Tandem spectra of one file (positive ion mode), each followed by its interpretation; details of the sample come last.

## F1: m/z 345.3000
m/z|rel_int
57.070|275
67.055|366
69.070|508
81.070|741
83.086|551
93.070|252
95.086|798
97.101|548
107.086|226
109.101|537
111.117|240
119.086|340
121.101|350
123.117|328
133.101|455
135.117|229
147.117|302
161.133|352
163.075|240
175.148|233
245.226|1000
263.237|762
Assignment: Ion C20H41O4+, likely [M+H]+ of C20H40O4; structure open. Confidence 0.99. Eluted at 4.5 min.
Candidates for C20H40O4 [M+H]+, with the chance of each: ethyl 10,18-dihydroxyoctadecanoate, CCOC(=O)CCCCCCCCC(O)CCCCCCCCO, p=9% | ethyl 9,18-dihydroxyoctadecanoate, CCOC(=O)CCCCCCCC(O)CCCCCCCCCO, p=7% | other, p=84%
Annotated peaks: 263.237 = C18H31O+ (loss of C2H10O3) | 245.226 = C18H29+ | 175.148 = C13H19+ | 161.133 = C12H17+ | 147.117 = C11H15+ | 135.117 = C10H15+ | 133.101 = C10H13+ | 123.117 = C9H15+ | 119.086 = C9H11+ | 111.117 = C8H15+ | 109.101 = C8H13+ | 107.086 = C8H11+ | 97.101 = C7H13+ | 95.086 = C7H11+ | 93.070 = C7H9+ | 83.086 = C6H11+ | 81.070 = C6H9+ | 69.070 = C5H9+ | 67.055 = C5H7+ | 57.070 = C4H9+

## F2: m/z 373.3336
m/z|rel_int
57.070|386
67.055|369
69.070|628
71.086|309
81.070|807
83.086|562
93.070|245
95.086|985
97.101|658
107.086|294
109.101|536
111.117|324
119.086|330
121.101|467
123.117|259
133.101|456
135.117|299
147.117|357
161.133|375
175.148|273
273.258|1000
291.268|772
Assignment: Ion C22H45O4+, likely [M+H]+ of C22H44O4; structure open. Class: Fatty Acyls. Confidence 0.93. Eluted at 4.9 min.
Annotated peaks: 291.268 = C20H35O+ (loss of C2H10O3) | 273.258 = C20H33+ | 175.148 = C13H19+ | 161.133 = C12H17+ | 147.117 = C11H15+ | 135.117 = C10H15+ | 133.101 = C10H13+ | 123.117 = C9H15+ | 119.086 = C9H11+ | 111.117 = C8H15+ | 109.101 = C8H13+ | 107.086 = C8H11+ | 97.101 = C7H13+ | 95.086 = C7H11+ | 93.070 = C7H9+ | 83.086 = C6H11+ | 81.070 = C6H9+ | 71.086 = C5H11+ | 69.070 = C5H9+ | 67.055 = C5H7+ | 57.070 = C4H9+

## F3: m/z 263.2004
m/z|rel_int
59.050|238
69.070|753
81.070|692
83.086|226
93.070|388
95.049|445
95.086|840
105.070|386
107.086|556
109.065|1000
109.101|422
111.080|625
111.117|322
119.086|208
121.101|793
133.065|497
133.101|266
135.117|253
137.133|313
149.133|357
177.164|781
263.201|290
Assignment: The ion is C17H27O2+. Confidence 1.00. Eluted at 4.3 min.
Annotated peaks: 263.201 = C17H27O2+ (precursor) | 177.164 = C13H21+ (loss of C4H6O2) | 149.133 = C11H17+ | 137.133 = C10H17+ | 135.117 = C10H15+ | 133.101 = C10H13+ | 133.065 = C9H9O+ | 119.086 = C9H11+ | 111.117 = C8H15+ | 111.080 = C7H11O+ | 109.101 = C8H13+ | 109.065 = C7H9O+ | 107.086 = C8H11+ | 105.070 = C8H9+ | 95.086 = C7H11+ | 95.049 = C6H7O+ | 93.070 = C7H9+ | 83.086 = C6H11+ | 81.070 = C6H9+ | 69.070 = C5H9+ | 59.050 = C3H7O+

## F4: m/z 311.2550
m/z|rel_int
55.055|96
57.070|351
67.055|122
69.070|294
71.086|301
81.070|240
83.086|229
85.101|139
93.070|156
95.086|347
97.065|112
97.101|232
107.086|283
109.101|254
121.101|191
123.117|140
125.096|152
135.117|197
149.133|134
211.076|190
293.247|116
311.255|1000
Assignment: The ion is C19H35O3+. Confidence 1.00. Eluted at 4.9 min.
Annotated peaks: 311.255 = C19H35O3+ (precursor) | 293.247 = C19H33O2+ (loss of H2O) | 149.133 = C11H17+ | 135.117 = C10H15+ | 123.117 = C9H15+ | 109.101 = C8H13+ | 107.086 = C8H11+ | 97.101 = C7H13+ | 97.065 = C6H9O+ | 95.086 = C7H11+ | 93.070 = C7H9+ | 85.101 = C6H13+ | 83.086 = C6H11+ | 81.070 = C6H9+ | 71.086 = C5H11+ | 69.070 = C5H9+ | 67.055 = C5H7+ | 57.070 = C4H9+ | 55.055 = C4H7+

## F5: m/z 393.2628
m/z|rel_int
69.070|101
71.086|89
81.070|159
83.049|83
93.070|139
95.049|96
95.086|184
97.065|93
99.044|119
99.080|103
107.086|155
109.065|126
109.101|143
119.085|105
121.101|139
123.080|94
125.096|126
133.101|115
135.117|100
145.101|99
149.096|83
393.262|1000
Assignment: Tentative composition C23H37O5+. Confidence 0.74. Eluted at 4.1 min.
Annotated peaks: 393.262 = C23H37O5+ (precursor) | 149.096 = C10H13O+ | 145.101 = C11H13+ | 135.117 = C10H15+ | 133.101 = C10H13+ | 119.085 = C9H11+ | 109.101 = C8H13+ | 109.065 = C7H9O+ | 107.086 = C8H11+ | 99.080 = C6H11O+ | 99.044 = C5H7O2+ | 97.065 = C6H9O+ | 95.086 = C7H11+ | 95.049 = C6H7O+ | 93.070 = C7H9+ | 83.049 = C5H7O+ | 81.070 = C6H9+ | 71.086 = C5H11+ | 69.070 = C5H9+

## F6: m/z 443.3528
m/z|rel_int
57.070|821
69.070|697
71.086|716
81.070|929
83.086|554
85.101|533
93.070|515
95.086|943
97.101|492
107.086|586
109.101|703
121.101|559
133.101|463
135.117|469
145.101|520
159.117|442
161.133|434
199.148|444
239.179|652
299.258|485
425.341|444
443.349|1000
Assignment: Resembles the [M+H-H2O]+ spectrum of 7alpha-Hydroxycholesterol (CC(C)CCCC(C)C1CCC2C3C(O)C=C4CC(O)CCC4(C)C3CCC12C, m/z 385.3465); the precursor differs by +C2H2O2. 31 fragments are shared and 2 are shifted. Ion formula C29H47O3+. The formula is firmer than the structure. Eluted at 4.9 min.
Annotated peaks: 443.349 = C29H47O3+ (precursor) | 425.341 = C29H45O2+ (loss of H2O) | 199.148 = C15H19+ | 161.133 = C12H17+ | 159.117 = C12H15+ | 145.101 = C11H13+ | 135.117 = C10H15+ | 133.101 = C10H13+ | 109.101 = C8H13+ | 107.086 = C8H11+ | 97.101 = C7H13+ | 95.086 = C7H11+ | 93.070 = C7H9+ | 83.086 = C6H11+ | 81.070 = C6H9+ | 71.086 = C5H11+ | 69.070 = C5H9+ | 57.070 = C4H9+

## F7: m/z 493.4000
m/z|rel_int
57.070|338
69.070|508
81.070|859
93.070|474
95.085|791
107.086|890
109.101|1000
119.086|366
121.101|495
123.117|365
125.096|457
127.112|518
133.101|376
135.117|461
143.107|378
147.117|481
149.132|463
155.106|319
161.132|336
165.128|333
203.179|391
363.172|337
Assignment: C32H54NaO2+ fits the precursor and fragments; [M+Na]+ of C32H54O2. Structure not assigned. Eluted at 5.3 min.
Annotated peaks: 203.179 = C15H23+ | 165.128 = C11H17O+ | 161.132 = C12H17+ | 155.106 = C9H15O2+ | 149.132 = C11H17+ | 147.117 = C11H15+ | 143.107 = C8H15O2+ | 135.117 = C10H15+ | 133.101 = C10H13+ | 127.112 = C8H15O+ | 123.117 = C9H15+ | 119.086 = C9H11+ | 109.101 = C8H13+ | 107.086 = C8H11+ | 95.085 = C7H11+ | 93.070 = C7H9+ | 81.070 = C6H9+ | 69.070 = C5H9+ | 57.070 = C4H9+

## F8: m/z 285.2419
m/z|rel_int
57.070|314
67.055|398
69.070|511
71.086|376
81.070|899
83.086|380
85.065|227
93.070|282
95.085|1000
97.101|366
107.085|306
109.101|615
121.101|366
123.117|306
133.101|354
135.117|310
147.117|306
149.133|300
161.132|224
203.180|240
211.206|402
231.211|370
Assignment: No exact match. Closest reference: FA 18:2;O ([M+H]+ 297.2424), shifted by -12.0000 (-C). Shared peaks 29, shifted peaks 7. Likely C17H32O3, observed as [M+H]+. The formula is firmer than the structure. Eluted at 4.1 min.
Annotated peaks: 231.211 = C17H27+ (loss of 3 H2O) | 149.133 = C11H17+ | 147.117 = C11H15+ | 135.117 = C10H15+ | 133.101 = C10H13+ | 123.117 = C9H15+ | 109.101 = C8H13+ | 107.085 = C8H11+ | 97.101 = C7H13+ | 95.085 = C7H11+ | 93.070 = C7H9+ | 85.065 = C5H9O+ | 83.086 = C6H11+ | 81.070 = C6H9+ | 71.086 = C5H11+ | 69.070 = C5H9+ | 67.055 = C5H7+ | 57.070 = C4H9+

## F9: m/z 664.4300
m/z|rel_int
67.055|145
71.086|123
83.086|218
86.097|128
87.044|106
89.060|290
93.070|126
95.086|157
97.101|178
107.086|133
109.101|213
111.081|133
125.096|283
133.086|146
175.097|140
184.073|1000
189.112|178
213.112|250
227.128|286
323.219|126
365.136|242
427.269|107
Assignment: Formula only (level 4): ion C37H63NO7P+; adduct uncertain. Eluted at 4.2 min.
Annotated peaks: 323.219 = C19H31O4+ | 227.128 = C12H19O4+ | 213.112 = C11H17O4+ | 189.112 = C9H17O4+ | 184.073 = C5H15NO4P+ | 175.097 = C8H15O4+ | 111.081 = C7H11O+ | 109.101 = C8H13+ | 107.086 = C8H11+ | 97.101 = C7H13+ | 95.086 = C7H11+ | 93.070 = C7H9+ | 87.044 = C4H7O2+ | 86.097 = C5H12N+ | 83.086 = C6H11+ | 71.086 = C5H11+ | 67.055 = C5H7+

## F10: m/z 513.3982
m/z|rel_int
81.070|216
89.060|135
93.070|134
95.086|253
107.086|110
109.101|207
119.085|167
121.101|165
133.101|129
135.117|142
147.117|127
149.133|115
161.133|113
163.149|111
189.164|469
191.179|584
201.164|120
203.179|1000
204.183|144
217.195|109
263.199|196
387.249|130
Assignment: The ion is C33H53O4+. Class: Prenol lipids. Confidence 1.00. Eluted at 5.5 min.
Annotated peaks: 263.199 = C17H27O2+ | 217.195 = C16H25+ | 203.179 = C15H23+ | 201.164 = C15H21+ | 191.179 = C14H23+ | 189.164 = C14H21+ | 163.149 = C12H19+ | 161.133 = C12H17+ | 149.133 = C11H17+ | 147.117 = C11H15+ | 135.117 = C10H15+ | 133.101 = C10H13+ | 119.085 = C9H11+ | 109.101 = C8H13+ | 107.086 = C8H11+ | 95.086 = C7H11+ | 93.070 = C7H9+ | 81.070 = C6H9+

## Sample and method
Species: Homo sapiens
Instrument: Q Exactive
Sample: material: oral cavity swab; extract: ethanol-water (9:1); method: C18 reverse phase, positive ESI, Q Exactive; time: day 8
